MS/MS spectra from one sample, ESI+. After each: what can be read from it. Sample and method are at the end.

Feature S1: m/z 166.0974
Top: 149.0708 [C8H9N2O+] / 166.0972 [C8H12N3O+ precursor]
High: 84.0444 [C4H6NO+] / 124.0867 [C6H10N3+]
Mid: 83.0603 [C4H7N2+] / 108.0444 [C6H6NO+] / 115.9639 / 125.0707 [C6H9N2O+] / 125.0818 / 126.0557 / 126.0647 / 142.9665 / 148.0867 [C8H10N3+]
Low: 82.0651 [C5H8N+] / 102.9557 / 107.0602 / 116.9715 / 121.0759 / 125.9720
Interpretation: Ion formula C8H12N3O+; adduct and structure open. (p = 1.00). Retention time: 703 s.

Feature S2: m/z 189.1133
Top: 189.1139 [C10H13N4+ precursor]
High: 107.0603 [C6H7N2+] / 148.0868 [C8H10N3+] / 172.0869 [C10H10N3+]
Mid: 149.0710 / 149.0826 [C7H9N4+]
Low: 66.0342 [C4H4N+] / 106.9046 / 108.0555 [C5H6N3+] / 147.0919 [C9H11N2+] / 149.1073 / 162.1028 [C9H12N3+] / 171.0919 / 173.0811 [C9H9N4+]
Interpretation: Ion formula C10H13N4+; adduct and structure open. (p = 1.00). Retention time: 707 s.

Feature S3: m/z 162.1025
Top: 162.1025 [C9H12N3+ precursor]
High: 122.0837 [C7H10N2+•]
Mid: 110.0714 [C5H8N3+] / 119.0604 [C7H7N2+] / 122.0711 [C6H8N3+] / 135.0919 [C8H11N2+]
Low: 80.0496 / 120.0558 [C6H6N3+] / 121.0760 [C7H9N2+] / 123.0873 / 134.0710 [C7H8N3+] / 135.0661 / 145.0759
Interpretation: Ion formula C9H12N3+; adduct and structure open. (p = 1.00). Retention time: 704 s.

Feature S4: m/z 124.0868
Top: 124.0868 [C6H10N3+ precursor]
Mid: 83.0604 [C4H7N2+] / 84.0444
Low: 84.0555 [C3H6N3+] / 107.0602 [C6H7N2+]
Interpretation: Ion formula C6H10N3+; adduct and structure open. Class: Diazines. (p = 1.00). Retention time: 562 s.

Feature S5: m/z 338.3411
Top: 57.0703 [C4H9+] / 69.0701 [C5H9+] / 83.0856 [C6H11+] / 97.1011 [C7H13+] / 338.3411 [C22H44NO+ precursor]
High: 55.0546 [C4H7+] / 67.0545 [C5H7+] / 71.0858 [C5H11+] / 81.0699 [C6H9+] / 85.1011 [C6H13+] / 93.0698 [C7H9+] / 95.0855 [C7H11+] / 97.0646 [C6H9O+] / 100.0756 [C5H10NO+] / 107.0854 [C8H11+] / 109.1012 [C8H13+] / 111.0802 [C7H11O+] / 111.1167 [C8H15+] / 114.0913 [C6H12NO+] / 121.1010 [C9H13+] / 123.1168 [C9H15+] / 135.1167 [C10H15+] / 149.1323 [C11H17+] / 303.3043 [C22H39+] / 321.3146 [C22H41O+]
Mid: 79.0545 [C6H7+] / 86.0600 [C4H8NO+] / 125.0959 [C8H13O+] / 125.1324 [C9H17+] / 128.1070 [C7H14NO+] / 137.1325 [C10H17+] / 139.1115 [C9H15O+] / 142.1225 [C8H16NO+] / 153.1269 / 163.1480 [C12H19+] / 177.1632 [C13H21+]
Interpretation: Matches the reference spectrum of FA 22:1 amide: C22H43NO, ion [M+H]+. Retention time: 546 s.

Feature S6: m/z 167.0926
Top: 125.0820 [C5H9N4+] / 126.0660 [C5H8N3O+]
High: 84.0444 [C4H6NO+] / 124.0868 [C6H10N3+]
Mid: 84.9456 / 102.9562 / 116.9716 / 125.9721 / 149.0708 / 150.0658 [C7H8N3O+] / 167.0931 [C7H11N4O+ precursor]
Interpretation: Ion formula C7H11N4O+; adduct and structure open. Class: Organonitrogen compounds. (p = 0.98). Retention time: 702 s.

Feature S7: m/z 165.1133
Top: 83.0605 [C4H7N2+] / 148.0868 [C8H10N3+] / 165.1136 [C8H13N4+ precursor]
High: 124.0869 [C6H10N3+]
Mid: 66.0342 [C4H4N+] / 107.0603 [C6H7N2+] / 123.0916 [C7H11N2+] / 125.0820 [C5H9N4+] / 147.0916
Low: 59.0608 [C2H7N2+] / 125.0710 / 142.9669 / 149.0822 [C7H9N4+]
Interpretation: Ion formula C8H13N4+; adduct and structure open. (p = 1.00). Retention time: 707 s.

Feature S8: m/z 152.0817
Top: 110.0712 [C5H8N3+] / 152.0815 [C7H10N3O+ precursor]
High: 83.0605 [C4H7N2+] / 124.0866 [C6H10N3+] / 135.0550 [C7H7N2O+]
Mid: 68.0497 [C4H6N+] / 109.0759 [C6H9N2+] / 110.0596 [C6H8NO+] / 111.0552 [C5H7N2O+] / 111.0665 / 112.0630 / 123.0912 / 124.0757 / 125.0707 [C6H9N2O+] / 134.0594 / 134.0708 [C7H8N3+]
Low: 67.0293 [C3H3N2+] / 69.0448 / 70.0289 / 82.0652 / 97.0094 / 107.0603 [C6H7N2+] / 108.0557 / 112.0501
Interpretation: Ion formula C7H10N3O+; adduct and structure open. (p = 1.00). Retention time: 703 s.

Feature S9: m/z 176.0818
Top: 176.0814 [C9H10N3O+ precursor]
Mid: 107.0603 [C6H7N2+] / 133.0758 [C8H9N2+] / 134.0711 [C7H8N3+] / 135.0551 [C7H7N2O+] / 135.0659 / 135.0916 / 136.0990 / 148.0867 [C8H10N3+] / 152.0818
Low: 62.8948 / 106.0656 [C7H8N+] / 108.0557 [C5H6N3+] / 110.0598 [C6H8NO+] / 122.0837 [C7H10N2+•] / 135.0443 / 136.0501 [C6H6N3O+] / 136.0877 / 147.0908 / 149.0712 [C8H9N2O+] / 149.0820 / 149.1072 / 153.9799 / 158.0710 [C9H8N3+] / 159.0911 / 160.0866
Interpretation: Ion formula C9H10N3O+; adduct and structure open. (p = 0.98). Retention time: 705 s.

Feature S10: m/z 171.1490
Top: 72.0447 [C3H6NO+] / 89.0709 [C3H9N2O+] / 171.1492 [C9H19N2O+ precursor]
High: 116.9721
Mid: 72.9374 / 83.0856 [C6H11+] / 88.9389 / 90.9478 / 145.8850 / 147.9690
Low: 57.0134
Interpretation: Ion C9H19N2O+, likely [M+H]+ of C9H18N2O; structure open. (p = 0.98). Retention time: 582 s.
Candidates for C9H18N2O [M+H]+, with the chance of each: 3-Cyclohexyl-1,1-dimethylurea, CN(C)C(=O)NC1CCCCC1: 0.42; something else: 0.58

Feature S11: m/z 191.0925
Top: 191.0929 [C9H11N4O+ precursor]
High: 150.0663 [C7H8N3O+]
Mid: 107.0605 [C6H7N2+] / 108.0556 [C5H6N3+] / 109.0397 [C5H5N2O+] / 148.0868 [C8H10N3+] / 149.0823 [C7H9N4+] / 174.0665 [C9H8N3O+]
Low: 109.0586 / 110.0602 [C6H8NO+] / 149.0716 [C8H9N2O+] / 150.0766 / 150.1022 / 151.0614 [C6H7N4O+] / 163.0860 / 163.0978 [C8H11N4+] / 173.0823 [C9H9N4+]
Interpretation: Ion formula C9H11N4O+; adduct and structure open. (p = 1.00). Retention time: 702 s.

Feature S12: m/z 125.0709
Top: 125.0712 [C6H9N2O+ precursor]
High: 83.0604 [C4H7N2+] / 84.0445 [C4H6NO+] / 84.0556
Mid: 107.0603 [C6H7N2+]
Low: 85.0761 / 97.0760 [C5H9N2+]
Interpretation: Ion formula C6H9N2O+; adduct and structure open. Class: Diazines. (p = 1.00). Retention time: 706 s.

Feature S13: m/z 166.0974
Top: 124.0868 [C6H10N3+] / 166.0972 [C8H12N3O+ precursor]
High: 84.9458 / 102.9562 / 116.9717 / 125.9720 / 142.9667 / 148.0872 [C8H10N3+] / 149.0708 [C8H9N2O+]
Mid: 83.0605 [C4H7N2+] / 84.0446 [C4H6NO+] / 115.9638 / 125.0711 [C6H9N2O+] / 125.0821 / 125.9638 / 133.9742
Interpretation: Ion formula C8H12N3O+; adduct and structure open. (p = 0.93). Retention time: 563 s.

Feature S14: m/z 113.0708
Top: 69.0450 [C3H5N2+] / 113.0709 [C5H9N2O+ precursor]
High: 83.0605 [C4H7N2+]
Mid: 59.0608 [C2H7N2+] / 72.0810
Low: 54.0343 / 55.0184 / 55.0547 [C4H7+] / 60.0448 [C2H6NO+] / 70.0653 [C4H8N+] / 71.0606 [C3H7N2+] / 72.0447 / 72.9374 / 73.0651 / 85.0761 / 95.0603 [C5H7N2+] / 96.0806
Interpretation: Ion formula C5H9N2O+; adduct and structure open. (p = 1.00). Retention time: 707 s.

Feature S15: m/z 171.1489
Top: 72.0446 [C3H6NO+] / 89.0709 [C3H9N2O+] / 171.1489 [C9H19N2O+ precursor]
High: 72.9372 / 83.0855 [C6H11+] / 147.9691
Mid: 88.9319 / 90.9475 / 99.9476 / 106.9425 / 116.9716 / 125.9611 / 129.9586 / 148.9768
Low: 55.0546 / 124.9535 / 130.9662
Interpretation: Ion C9H19N2O+, likely [M+H]+ of C9H18N2O; structure open. (p = 0.98). Retention time: 552 s.
Candidates for C9H18N2O [M+H]+, with the chance of each: 3-Cyclohexyl-1,1-dimethylurea, CN(C)C(=O)NC1CCCCC1: 0.42; something else: 0.58

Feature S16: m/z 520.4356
Top: 177.0546 [C10H9O3+]
High: 57.0704 [C4H9+] / 149.0600 [C9H9O2+]
Mid: 71.0858 [C5H11+] / 107.0486 [C7H7O+] / 135.0442 [C8H7O2+] / 178.0586 / 195.0649 [C10H11O4+] / 205.1226 [C13H17O2+] / 213.0760 / 233.1176 [C14H17O3+]
Low: 251.1909
Interpretation: Ion C32H58NO4+, likely [M+NH4]+ of C32H54O4; structure open. (p = 0.97). Retention time: 606 s.

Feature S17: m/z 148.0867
Top: 148.0868 [C8H10N3+ precursor]
Mid: 108.0557 [C5H6N3+]
Low: 80.1014 / 105.0329 [C5H3N3+•] / 117.0394 / 121.0753 [C7H9N2+]
Interpretation: Ion C8H10N3+, likely [M+H]+ of C8H9N3; structure open. (p = 0.91). Retention time: 559 s.
Candidates for C8H9N3 [M+H]+, with the chance of each: 7-methylidene-6,8-dihydro-5H-pyrido[2,3-d]pyrimidine, C=C1CCc2cncnc2N1: 0.33; 2-methylidene-3,4-dihydropyrimido[1,2-b]pyridazine, C=C1CCN2N=CC=CC2=N1: 0.11; 6-ethyl-7H-pyrrolo[3,2-d]pyrimidine, CCC1=Nc2cncnc2C1: 0.09; 8-methyl-1,4-dihydropyrido[3,4-d]pyrimidine, Cc1nccc2c1NC=NC2: 0.07; something else: 0.40

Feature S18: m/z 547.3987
Top: 193.0130 [C9H5O5+]
High: 57.0703 [C4H9+] / 71.0858 [C5H11+] / 305.1380 [C17H21O5+]
Mid: 113.1325 [C8H17+] / 544.2990
Low: 171.9955 / 206.7770 / 503.0759
Interpretation: Ion formula C33H55O6+; adduct and structure open. (p = 1.00). Retention time: 611 s.

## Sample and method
Organism: Homo sapiens
Mass spectrometer: Q Exactive
Study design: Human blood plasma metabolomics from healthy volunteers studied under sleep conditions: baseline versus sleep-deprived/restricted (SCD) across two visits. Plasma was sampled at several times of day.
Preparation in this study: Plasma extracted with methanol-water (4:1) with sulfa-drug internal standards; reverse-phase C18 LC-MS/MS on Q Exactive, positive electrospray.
Clinical group: sleep deprivation
Sampling clock time: 5:20
Method: C18 positive mode Q Exactive
Time: Visit1
Extract: methanol-water (4:1)
Material: blood plasma
Dataset: ONR Primary - Human-Plasma
